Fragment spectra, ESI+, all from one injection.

{"spectrum_id": "S1", "pepmass": 267.1226, "precursor_charge": "1+", "mz": [107.0495, 267.1220, 83.0498, 101.0601, 159.0807, 161.0807, 121.0651, 149.0599], "height": [999, 464, 155, 80, 65, 39, 32, 23], "annotation": ["C7H7O+ (loss of C7H12O4)", "C14H19O5+ precursor", "C5H7O+ (loss of C9H12O4)", "C5H9O2+ (loss of C9H10O3)", "C11H11O+ (loss of C3H8O4)", "", "", ""]}
ID: Ion formula C14H19O5+; adduct and structure open. tR 9.3 min.

{"spectrum_id": "S2", "pepmass": 270.2427, "precursor_charge": "1+", "mz": [88.0763, 270.2430, 95.0861, 109.1017, 81.0704, 229.2356], "height": [999, 564, 68, 56, 37, 24], "annotation": ["C4H10NO+ (loss of C12H22O)", "C16H32NO2+ precursor", "C7H11+ (loss of C9H21NO2)", "C8H13+ (loss of C8H19NO2)", "", ""]}
ID: Ion C16H32NO2+, likely [M+H]+ of C16H31NO2; structure open. tR 10.6 min.

{"spectrum_id": "S3", "pepmass": 299.2191, "precursor_charge": "1+", "mz": [299.2216, 95.0860, 81.0705, 282.2791, 97.1017, 83.0862, 109.1016, 121.1013, 107.0859, 281.1554, 263.2023, 135.1169, 239.1433, 133.1013, 119.0859, 253.1591, 93.0704, 197.1329, 147.1169, 225.1280, 123.1168, 171.1180, 211.1497, 253.1969, 169.1024, 159.1175, 111.1175, 183.1181], "height": [999, 194, 175, 160, 112, 103, 98, 97, 93, 84, 83, 80, 80, 78, 76, 73, 70, 67, 65, 62, 57, 55, 53, 52, 52, 51, 48, 47], "annotation": ["C15H32NaO4+ precursor", "C7H11+", "C6H9+", "", "C7H13+", "C6H11+", "C8H13+ (loss of C7H19NaO4)", "C9H13+ (loss of C6H19NaO4)", "C8H11+ (loss of C7H21NaO4)", "", "", "C10H15+ (loss of C5H17NaO4)", "", "C10H13+ (loss of C5H19NaO4)", "C9H11+ (loss of C6H21NaO4)", "", "C7H9+", "", "C11H15+ (loss of C4H17NaO4)", "", "C9H15+ (loss of C6H17NaO4)", "", "", "", "", "", "C8H15+ (loss of C7H17NaO4)", ""]}
ID: Ion C15H32NaO4+, likely [M+Na]+ of C15H32O4; structure open. Another ion of the same compound would help confirm this. tR 10.0 min.

{"spectrum_id": "S4", "pepmass": 239.2005, "precursor_charge": "1+", "mz": [127.0756, 239.2004, 107.0859, 161.0594, 95.0860, 109.1017, 119.0860, 221.1897, 113.0967, 221.0966, 81.0705, 83.0861, 85.1017, 105.0703, 197.1322, 121.1013, 97.1017, 123.1173, 193.1012, 93.0703, 109.0653, 133.0284, 163.1479, 123.0806, 151.1115, 221.1346, 179.1070, 179.1796], "height": [999, 972, 582, 420, 398, 395, 367, 353, 294, 258, 239, 224, 198, 197, 181, 179, 164, 161, 150, 148, 142, 142, 141, 141, 136, 131, 125, 122], "annotation": ["C7H11O2+ (loss of C8H16)", "C15H27O2+ precursor", "C8H11+ (loss of C7H16O2)", "", "C7H11+ (loss of C8H16O2)", "C8H13+ (loss of C7H14O2)", "C9H11+ (loss of C6H16O2)", "", "C7H13O+ (loss of C8H14O)", "", "C6H9+ (loss of C9H18O2)", "C6H11+ (loss of C9H16O2)", "C6H13+ (loss of C9H14O2)", "C8H9+ (loss of C7H18O2)", "", "C9H13+ (loss of C6H14O2)", "C7H13+ (loss of C8H14O2)", "C9H15+ (loss of C6H12O2)", "", "C7H9+ (loss of C8H18O2)", "C7H9O+ (loss of C8H18O)", "", "C12H19+ (loss of C3H8O2)", "C8H11O+ (loss of C7H16O)", "C10H15O+ (loss of C5H12O)", "", "", "C13H23+ (loss of C2H4O2)"]}
ID: Ion formula C15H27O2+; adduct and structure open. tR 9.8 min.

{"spectrum_id": "S5", "pepmass": 292.1755, "precursor_charge": "1+", "mz": [95.0861, 215.1279, 219.1744, 155.1067, 93.0705], "height": [999, 147, 120, 101, 24], "annotation": ["C7H11+ (loss of C6H15NO6)", "C11H19O4+ (loss of C2H7NO2)", "", "C9H15O2+ (loss of C4H11NO4)", ""]}
ID: Ion C13H26NO6+, likely [M+NH4]+ of C13H22O6; structure open. Class: Carboxylic acids and derivatives. tR 7.9 min.

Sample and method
Source given for the study: environmental samples
MS platform: Q Exactive
Preparation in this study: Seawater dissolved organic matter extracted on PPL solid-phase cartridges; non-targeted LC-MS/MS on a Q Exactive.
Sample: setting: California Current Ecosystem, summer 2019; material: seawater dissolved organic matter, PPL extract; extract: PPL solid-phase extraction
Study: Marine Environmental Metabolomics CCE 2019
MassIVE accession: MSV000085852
